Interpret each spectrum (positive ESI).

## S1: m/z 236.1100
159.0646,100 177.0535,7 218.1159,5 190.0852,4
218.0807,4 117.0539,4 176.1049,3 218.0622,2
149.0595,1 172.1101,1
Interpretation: No annotation. It comes off at 1.2 min.

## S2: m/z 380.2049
309.1468,100 [C20H21O3+ (loss of H9NO3)] 327.1575,47 [C20H23O4+ (loss of 2 H2O + NH3)] 345.1683,41 [C20H25O5+ (loss of H2O + NH3)] 281.1522,19 [C19H21O2+ (loss of CH9NO4)]
291.1364,18 [C20H19O2+ (loss of H11NO4)] 263.1417,11 [C19H19O+] 267.1364,9 [C18H19O2+] 253.1577,9 [C18H21O+]
135.0798,8 [C9H11O+] 205.1212,8 [C13H17O2+] 299.1624,4 [C19H23O3+ (loss of CH7NO3)] 225.0903,4
239.1421,4 235.1468,3 151.0749,3 237.0901,3
211.1107,3 249.1262,2
Interpretation: Likely formula C20H26O6 ([M+NH4]+, ion C20H30NO6+). It comes off at 5.4 min.
Chance of each structure for C20H26O6 [M+NH4]+: Ponicidin, C=C1C(=O)C23C4OC5OC2(O)C(O)C2C(C)(C)CCC(O)C52C3CCC14: 0.40; Macrocalin B, C=C1C(=O)C23C4OC5OC2(O)C(O)C2C(C)(C)CCCC52C3C(O)CC14: 0.18; C=C1C(=O)C23C(O)C1CCC2C12C(O)CCC(C)(C)C1C(=O)C3(O)C2O: 0.07; other: 0.35

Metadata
Source given for the study: environmental samples
Instrument: Q Exactive
Sample: setting: Amazon rain-forest soil; material: soil dissolved organic matter; extract: solid phase extraction (PPL), methanol; method: C18 reverse phase, positive mode, Q Exactive
Title: Soil DOM
